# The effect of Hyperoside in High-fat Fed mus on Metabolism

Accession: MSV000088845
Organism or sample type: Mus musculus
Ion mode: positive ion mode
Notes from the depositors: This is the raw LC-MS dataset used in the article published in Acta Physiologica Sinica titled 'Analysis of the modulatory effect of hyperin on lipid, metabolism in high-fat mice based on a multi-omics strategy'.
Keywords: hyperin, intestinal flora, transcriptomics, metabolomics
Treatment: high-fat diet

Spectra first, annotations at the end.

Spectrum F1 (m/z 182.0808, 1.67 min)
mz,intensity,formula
60.0814,36,
87.0444,892,C4H7O2+
96.0447,965,C5H6NO+
113.9637,23,
123.0440,109,C7H7O2+
136.0750,29,
164.0701,20,
182.0809,999,C9H12NO3+ (precursor)
Spectrum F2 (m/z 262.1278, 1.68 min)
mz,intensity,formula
60.0815,70,C3H10N+
69.0341,42,C4H5O+
72.0813,409,C4H10N+
84.0812,142,C5H10N+
85.0288,307,C4H5O2+
97.0287,112,C5H5O2+
102.0915,75,C5H12NO+
114.0913,37,
118.0863,385,C5H12NO2+
127.0389,170,C6H7O3+
130.0862,279,C6H12NO2+
143.0574,89,
150.0909,36,
161.0680,86,
170.0920,36,
196.0968,93,C10H14NO3+
198.1121,294,C10H16NO3+
203.0550,47,C8H11O6+
216.1227,999,C10H18NO4+
234.1331,103,C10H20NO5+
244.1175,811,C11H18NO5+
262.1279,711,C11H20NO6+ (precursor)
Spectrum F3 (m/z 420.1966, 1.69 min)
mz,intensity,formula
60.0451,74,C2H6NO+
70.0657,112,C4H8N+
74.0605,91,C3H8NO+
84.0447,81,C4H6NO+
84.0812,35,
96.0447,31,
98.0603,34,
116.0706,574,C5H10NO2+
118.0862,33,
126.0549,338,C6H8NO2+
130.0862,30,
138.0551,189,C7H8NO2+
144.0652,244,C6H10NO3+
168.0650,86,C8H10NO3+
186.0758,263,C8H12NO4+
199.1076,116,C9H15N2O3+
204.0862,111,C8H14NO5+
217.1179,999,C9H17N2O4+
258.1441,39,
336.1544,127,C16H22N3O5+
348.1547,179,C17H22N3O5+
366.1655,67,C17H24N3O6+
Spectrum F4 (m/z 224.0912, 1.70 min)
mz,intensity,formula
139.0389,22,
145.0643,20,
152.0701,47,C8H10NO2+
161.0594,144,C10H9O2+
163.0754,29,
165.0543,27,
178.0860,999,C10H12NO2+
179.0889,22,
180.1016,246,C10H14NO2+
181.0495,41,C9H9O4+
206.1021,26,
207.0653,30,
224.0913,968,C11H14NO4+ (precursor)
Spectrum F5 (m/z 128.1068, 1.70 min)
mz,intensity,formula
55.0550,131,C4H7+
57.0341,67,C3H5O+
58.0658,59,C3H8N+
68.9827,41,
70.0657,250,C4H8N+
72.0813,119,C4H10N+
74.0606,59,C3H8NO+
82.0142,36,
82.0292,46,
82.0656,550,C5H8N+
83.0497,61,C5H7O+
84.0812,31,C5H10N+
86.0604,304,C4H8NO+
86.9931,72,
100.0245,142,
100.0393,29,
100.0760,102,C5H10NO+
105.0035,97,
110.0601,35,
111.0444,56,
118.0351,61,
128.1069,999,C7H14NO+ (precursor)
Spectrum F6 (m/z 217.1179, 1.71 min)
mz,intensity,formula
70.0657,133,C4H8N+
72.0814,68,C4H10N+
74.0606,348,C3H8NO+
84.0448,20,
84.0812,45,C5H10N+
111.0441,51,C6H7O2+
114.0552,26,
116.0707,999,C5H10NO2+
128.1069,33,
129.1020,25,
155.0702,90,C8H11O3+
158.0807,27,
173.0807,94,C8H13O4+
175.1191,41,
199.1078,81,C9H15N2O3+
217.1180,214,C9H17N2O4+ (precursor)
Spectrum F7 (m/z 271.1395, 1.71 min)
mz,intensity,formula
57.0704,15,
70.0656,89,C4H8N+
72.0811,16,
84.0811,17,
112.0755,26,
114.0663,99,C4H8N3O+
116.0707,116,C5H10NO2+
139.0865,55,C7H11N2O+
158.0810,92,C7H12NO3+
166.0973,726,C8H12N3O+
168.1133,48,C8H14N3O+
183.1238,17,
184.1077,57,C8H14N3O2+
202.0705,18,
211.1192,46,C9H15N4O2+
212.1034,32,C9H14N3O3+
225.1344,52,C10H17N4O2+
229.1292,528,C9H17N4O3+
253.1293,182,C11H17N4O3+
271.1398,999,C11H19N4O4+ (precursor)
Spectrum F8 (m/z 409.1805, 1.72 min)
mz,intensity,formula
72.0813,547,C4H10N+
97.0286,59,C5H5O2+
118.0863,577,C5H12NO2+
130.0498,171,C5H8NO3+
148.0601,117,C5H10NO4+
150.0910,228,C9H12NO+
180.1011,48,C10H14NO2+
182.1172,113,C10H16NO2+
198.1126,69,C10H16NO3+
216.1225,165,C10H18NO4+
226.0707,187,
231.1095,44,
238.0708,168,
247.1282,147,C10H19N2O5+
256.0807,166,
274.0915,218,C11H16NO7+
292.1008,47,
307.1278,47,C15H19N2O5+
325.1386,999,C15H21N2O6+
337.1378,67,
355.1493,176,C16H23N2O7+
373.1599,255,C16H25N2O8+
Spectrum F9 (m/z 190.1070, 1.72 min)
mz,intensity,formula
55.0549,147,C4H7+
56.0502,107,C3H6N+
60.0815,110,C3H10N+
72.0813,444,C4H10N+
73.0847,80,
83.0496,94,C5H7O+
84.0812,203,C5H10N+
90.0553,238,C3H8NO2+
101.0599,513,C5H9O2+
102.0552,118,C4H8NO2+
112.0759,424,C6H10NO+
125.0026,108,
126.0913,821,C7H12NO+
127.0942,100,
128.0705,251,C6H10NO2+
130.0861,237,C6H12NO2+
140.0704,159,C7H10NO2+
144.0653,148,C6H10NO3+
144.1019,801,C7H14NO2+
146.9612,137,
172.0964,300,C8H14NO3+
190.1063,999,C8H16NO4+ (precursor)
Spectrum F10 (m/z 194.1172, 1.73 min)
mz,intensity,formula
58.0658,100,C3H8N+
70.0656,11,C4H8N+
81.0337,11,C5H5O+
84.0446,13,C4H6NO+
84.0810,13,C5H10N+
86.0968,16,C5H12N+
87.0445,27,C4H7O2+
89.0600,22,
109.0762,20,
124.0392,17,C6H6NO2+
130.0500,26,
134.0595,11,C8H8NO+
135.0439,257,C8H7O2+
143.1302,16,
146.0266,13,
148.0753,13,C9H10NO+
158.0272,21,
170.9724,15,
175.1184,12,
176.0916,16,
177.0539,25,
194.1172,999,C11H16NO2+ (precursor)
Spectrum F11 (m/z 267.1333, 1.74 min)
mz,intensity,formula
60.0451,23,C2H6NO+
72.0447,11,C3H6NO+
84.0812,148,C5H10N+
85.0652,29,C5H9O+
86.0967,17,C5H12N+
96.0447,98,C5H6NO+
110.0967,14,C7H12N+
116.0706,12,C5H10NO2+
126.0913,128,C7H12NO+
128.1071,17,C7H14NO+
130.0862,193,C6H12NO2+
136.0614,12,
154.0861,28,C8H12NO2+
172.0967,69,C8H14NO3+
176.1073,16,C11H14NO+
179.1175,13,C10H15N2O+
197.0555,11,C8H9N2O4+
225.1231,31,C11H17N2O3+
231.1054,16,
248.1127,26,
249.1163,82,
267.1334,999,C13H19N2O4+ (precursor)
Spectrum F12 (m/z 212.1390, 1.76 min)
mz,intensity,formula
70.0657,184,C4H8N+
84.0812,27,
87.0444,115,C4H7O2+
108.0446,60,C6H6NO+
116.0708,51,C5H10NO2+
126.0549,128,C6H8NO2+
167.1177,34,
180.1015,31,
195.1126,999,C10H15N2O2+
212.1401,134,C10H18N3O2+ (precursor)
Spectrum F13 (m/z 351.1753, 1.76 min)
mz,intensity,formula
72.0813,286,C4H10N+
150.0912,172,C9H12NO+
168.0653,146,C8H10NO3+
173.1042,24,
180.1015,39,
182.1173,82,C10H16NO2+
189.1231,167,C8H17N2O3+
198.1123,53,C10H16NO3+
216.0882,41,
216.1226,170,C10H18NO4+
234.0970,29,
249.1238,25,
267.1335,999,C13H19N2O4+
268.1366,37,
269.1501,26,
279.1337,37,
297.1439,209,C14H21N2O5+
315.1542,284,C14H23N2O6+
333.1661,81,C14H25N2O7+
Spectrum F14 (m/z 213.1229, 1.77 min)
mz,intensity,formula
53.0393,42,C4H5+
57.0706,42,C4H9+
70.0657,999,C4H8N+
84.0811,86,C5H10N+
95.0495,65,C6H7O+
105.0449,22,
116.0707,284,C5H10NO2+
141.0003,431,
158.0268,251,
195.1128,59,C10H15N2O2+
196.1164,58,
213.1230,506,C10H17N2O3+ (precursor)
Spectrum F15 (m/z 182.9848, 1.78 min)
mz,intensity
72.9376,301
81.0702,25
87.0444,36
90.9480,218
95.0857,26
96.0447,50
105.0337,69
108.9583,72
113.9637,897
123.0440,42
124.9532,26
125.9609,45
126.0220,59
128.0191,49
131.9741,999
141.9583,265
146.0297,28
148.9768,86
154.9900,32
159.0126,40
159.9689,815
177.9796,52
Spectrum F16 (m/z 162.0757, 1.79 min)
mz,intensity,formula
61.0291,132,C2H5O2+
70.0658,208,C4H8N+
73.0289,144,C3H5O2+
74.0605,194,C3H8NO+
84.0448,183,C4H6NO+
84.9601,159,
85.0288,218,C4H5O2+
88.0397,148,C3H6NO2+
97.0287,131,C5H5O2+
98.0603,149,C5H8NO+
102.0552,424,C4H8NO2+
106.0501,159,C3H8NO3+
111.0234,212,
116.0707,999,C5H10NO2+
117.9797,141,
120.0655,143,C4H10NO3+
126.0550,138,C6H8NO2+
132.9668,138,
139.0179,140,
144.0652,293,C6H10NO3+
148.0181,299,
162.0759,409,C6H12NO4+ (precursor)
Spectrum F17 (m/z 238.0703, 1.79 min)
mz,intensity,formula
58.0658,98,C3H8N+
59.0499,109,C3H7O+
72.0815,93,
81.0340,153,C5H5O+
84.0447,140,C4H6NO+
84.0812,113,
97.0287,152,C5H5O2+
101.1074,95,
109.0286,746,C6H5O2+
114.0552,125,C5H8NO2+
132.1020,74,
142.0495,254,C6H8NO3+
154.0496,413,C7H8NO3+
164.0703,446,C9H10NO2+
192.0653,999,C10H10NO3+
194.0963,203,
195.0997,100,
196.0814,105,
210.0762,104,C10H12NO4+
219.1420,85,
220.0811,88,
238.0709,723,C11H12NO5+ (precursor)
Spectrum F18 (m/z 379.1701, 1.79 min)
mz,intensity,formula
58.0658,47,C3H8N+
70.0657,155,C4H8N+
72.0814,66,C4H10N+
84.0811,96,C5H10N+
112.0760,77,C6H10NO+
114.0552,66,C5H8NO2+
116.0707,635,C5H10NO2+
118.0860,75,C5H12NO2+
128.0706,174,C6H10NO2+
159.0273,375,
207.0646,64,C11H11O4+
217.1176,463,C9H17N2O4+
218.1027,49,C9H16NO5+
222.1124,49,C12H16NO3+
244.0787,291,
281.1503,57,C14H21N2O4+
295.1283,999,C14H19N2O5+
317.7490,47,
325.1389,247,C15H21N2O6+
343.1501,287,C15H23N2O7+
361.1602,194,C15H25N2O8+
371.2184,48,
Spectrum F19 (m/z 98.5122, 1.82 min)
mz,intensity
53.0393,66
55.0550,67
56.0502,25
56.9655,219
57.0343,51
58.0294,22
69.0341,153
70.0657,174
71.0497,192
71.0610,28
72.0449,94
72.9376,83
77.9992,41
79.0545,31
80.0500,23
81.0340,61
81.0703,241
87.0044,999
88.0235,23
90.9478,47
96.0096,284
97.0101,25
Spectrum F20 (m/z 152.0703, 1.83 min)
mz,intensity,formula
58.0658,272,
59.0736,585,
60.0813,40,
74.0604,45,
84.0811,28,
106.0653,55,C7H8N+
107.0494,233,C7H7O+
107.0856,23,
110.0351,362,
114.1277,71,
125.0596,24,
128.0195,27,
128.0454,95,
129.0199,101,
129.1243,20,
130.0167,28,
134.0599,999,C8H8NO+
135.0439,103,C8H7O2+
152.0701,249,C8H10NO2+ (precursor)
Spectrum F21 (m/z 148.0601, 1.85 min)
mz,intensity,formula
60.0451,40,
84.0448,999,C4H6NO+
84.0812,227,
85.0111,37,
85.0288,34,
85.0847,30,
86.9904,37,
88.0397,44,C3H6NO2+
97.0079,170,
102.0374,70,
102.0552,440,C4H8NO2+
102.0915,30,
105.0008,28,
106.0501,103,C3H8NO3+
120.0236,64,
121.0283,30,
130.0079,70,
130.0498,411,C5H8NO3+
130.0862,144,
131.0161,50,
131.0899,33,
148.0603,143,C5H10NO4+ (precursor)
Spectrum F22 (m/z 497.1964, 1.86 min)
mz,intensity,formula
84.0449,84,C4H6NO+
98.0604,53,C5H8NO+
126.0549,999,C6H8NO2+
138.0548,972,C7H8NO2+
144.0654,231,C6H10NO3+
168.0652,507,C8H10NO3+
186.0756,344,C8H12NO4+
192.0313,36,
204.0867,160,C8H14NO5+ HexNAc oxonium
218.0957,36,
257.0225,48,
276.1077,225,C11H18NO7+ from *C1C(CO)OC(O)C(NC(C)=O)C1OC(C)C(=O)O
317.0819,43,
372.3908,39,
409.1343,44,
Spectrum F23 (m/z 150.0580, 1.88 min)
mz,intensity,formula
56.0502,523,C3H6N+
61.0113,181,C2H5S+
74.0241,28,C2H4NO2+
74.0605,48,C3H8NO+
87.0266,49,C4H7S+
102.0552,242,C4H8NO2+
104.0530,999,C4H10NS+
133.0316,616,C5H9O2S+
150.0580,165,C5H12NO2S+ (precursor)
Spectrum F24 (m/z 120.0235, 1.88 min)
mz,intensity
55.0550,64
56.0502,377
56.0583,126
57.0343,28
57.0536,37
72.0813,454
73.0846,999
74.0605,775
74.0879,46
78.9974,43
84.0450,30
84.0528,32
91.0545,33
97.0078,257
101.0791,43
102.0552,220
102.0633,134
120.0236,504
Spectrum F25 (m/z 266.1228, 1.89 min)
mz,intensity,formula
84.0812,40,
86.0604,65,C4H8NO+
87.0444,48,
97.0287,33,C5H5O2+
98.0603,77,C5H8NO+
104.0709,52,C4H10NO2+
116.0707,134,C5H10NO2+
122.0714,22,
128.0704,21,C6H10NO2+
130.0862,34,C6H12NO2+
182.0809,101,C9H12NO3+
194.0808,46,C10H12NO3+
212.0914,42,C10H14NO4+
230.1019,249,C10H16NO5+
248.1124,999,C10H18NO6+
266.1227,68,C10H20NO7+ (precursor)

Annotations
F1 (182.0808): The ion is C9H12NO3+.
F2 (262.1278): The ion is C11H20NO6+. Likely class: Carboxylic acids and derivatives.
Candidates for C11H21NO7 [M+H-H2O]+, with the chance of each: N-(1-Deoxy-1-fructosyl)valine, CC(C)C(NCC1(O)OC(CO)C(O)C1O)C(=O)O (0.08) | CC(C)C(NCC(=O)C(O)C(O)C(O)CO)C(=O)O (0.08) | N-(1-deoxy-fructopyranos-1-yl)-valine betaine, CC(C)C(NCC1(O)OCC(O)C(O)C1O)C(=O)O (0.04) | something else (0.80)
F3 (420.1966): Ion C17H30N3O9+, likely [M+H]+ of C17H29N3O9; structure open. Likely class: Organooxygen compounds.
Candidates for C17H29N3O9 [M+H]+, with the chance of each: CC(=O)NC1C(OC(C)C(N)C(=O)N2CCCC2C(=O)O)OC(CO)C(O)C1O (in silico) (0.20) | something else (0.80)
F4 (224.0912): Ion C11H14NO4+, likely [M+H]+ of C11H13NO4; structure open.
Candidates for C11H13NO4 [M+H]+, with the chance of each: CC1(C(=O)O)NCCc2cc(O)c(O)cc21 (0.23) | 3-(3,4-dihydroxyphenyl)-2-(ethylideneamino)propanoic acid, CC=NC(Cc1ccc(O)c(O)c1)C(=O)O (0.07) | CC1NC(C(=O)O)Cc2cc(O)c(O)cc21 (0.05) | something else (0.65)
F5 (128.1068): The ion is C7H14NO+.
F6 (217.1179): The ion is C9H17N2O4+. Likely class: Carboxylic acids and derivatives. Co-elutes with F3, which gives this ion as a fragment: possibly formed in the source.
F7 (271.1395): Ion C11H19N4O4+, likely [M+H]+ of C11H18N4O4; structure open.
Candidates for C11H18N4O4 [M+H]+, with the chance of each: CC(=O)NC(CCCN=C1NC(=O)C(C)N1)C(=O)O (in silico) (0.20) | something else (0.80)
F8 (409.1805): Ion C16H29N2O10+, likely [M+H]+ of C16H28N2O10; structure open. Likely class: Carboxylic acids and derivatives.
Candidates for C16H28N2O10 [M+H]+, with the chance of each: N-(1-deoxyfructos-1-yl)-valyl-glutamate, CC(C)C(NCC1(O)OCC(O)C(O)C1O)C(=O)NC(CCC(=O)O)C(=O)O (0.11) | N-(1-deoxyfructos-1-yl)-isoleucyl-aspartate, CCC(C)C(NCC1(O)OCC(O)C(O)C1O)C(=O)NC(CC(=O)O)C(=O)O (0.03) | CC(C)C(NCC(=O)C(O)C(O)C(O)CO)C(=O)NC(CCC(=O)O)C(=O)O (in silico) (0.03) | something else (0.83)
F9 (190.1070): Ion formula probably C8H16NO4+. May be an in-source fragment.
F10 (194.1172): Ion C11H16NO2+, likely [M+H]+ of C11H15NO2; structure open.
Candidates for C11H15NO2 [M+H]+, with the chance of each: Butyl 4-aminobenzoate, CCCCOC(=O)c1ccc(N)cc1 (0.22) | 1,3-Benzodioxolylbutanamine, CCC(N)Cc1ccc2c(c1)OCO2 (0.03) | CNC(C)Cc1cccc(C(=O)O)c1 (in silico) (0.03) | something else (0.72)
F11 (267.1333): The ion is C13H19N2O4+. Likely class: Carboxylic acids and derivatives.
Candidates for C13H18N2O4 [M+H]+, with the chance of each: CC(=O)NC(CCCCn1ccc(=O)cc1)C(=O)O (in silico) (0.12) | CC(=O)NC(CCCC[n+]1cccc(O)c1)C(=O)[O-] (in silico) (0.03) | something else (0.85)
F12 (212.1390): The ion is C10H18N3O2+.
Candidates, with the chance of each: O=C1C2CCCN2C(=O)C2CCCN12 as [M+NH4]+ (0.17) | NCCCC1NC(=O)C2CCCN2C1=O as [M+H]+ (0.04) | something else (0.79)
F13 (351.1753): Ion C14H27N2O8+, likely [M+H]+ of C14H26N2O8; structure open.
F14 (213.1229): Ion C10H17N2O3+, likely [M+H]+ of C10H16N2O3; structure open.
Candidates for C10H16N2O3 [M+H]+, with the chance of each: Pro-Pro, O=C(O)C1CCCN1C(=O)C1CCCN1 (0.29) | something else (0.71)
F15 (182.9848): Not annotated.
F16 (162.0757): Ion C6H12NO4+, likely [M+H]+ of C6H11NO4; structure open.
F17 (238.0703): Ion C11H12NO5+, likely [M+H]+ of C11H11NO5; structure open.
Candidates for C11H11NO5 [M+H]+, with the chance of each: O=C(CN1C(=O)CCC1C(=O)O)c1ccco1 (0.08) | O=Cc1ccc(CN2C(=O)CCC2C(=O)O)o1 (in silico) (0.04) | something else (0.88)
F18 (379.1701): Ion C15H27N2O9+, likely [M+H]+ of C15H26N2O9; structure open.
F19 (98.5122): No annotation.
F20 (152.0703): The ion is C8H10NO2+.
F21 (148.0601): Best structure, with high confidence: glutamic acid, NC(CCC(=O)O)C(=O)O (C5H9NO4, [M+H]+). Likely class: Carboxylic acids and derivatives.
Candidates for C5H9NO4 [M+H]+, with the chance of each: glutamic acid, NC(CCC(=O)O)C(=O)O (0.94) | something else (0.06)
F22 (497.1964): Putatively (NAG)(NAM)-None (C19H32N2O13, [M+H]+): C(C)(=O)NC1C(O)OC(CO)C(OC2OC(CO)C(O)C(O)C2NC(C)=O)C1OC(C)C(=O)O. Belongs to Organic oxygen compounds / Organooxygen compounds.
F23 (150.0580): Neutral formula C5H11NO2S ([M+H]+); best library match Methionine, SMILES CSCCC(N)C(=O)O. Compound class: Organic acids and derivatives / Carboxylic acids and derivatives.
F24 (120.0235): Not annotated.
F25 (266.1228): Level 3: related to the [M+H]+ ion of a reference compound, O=CC(NCC(O)CO)C(O)C(O)C(O)CO, with +C (+12.0000 Da). Ion C10H20NO7+, neutral C10H19NO7. Treat the relationship as a lead only.
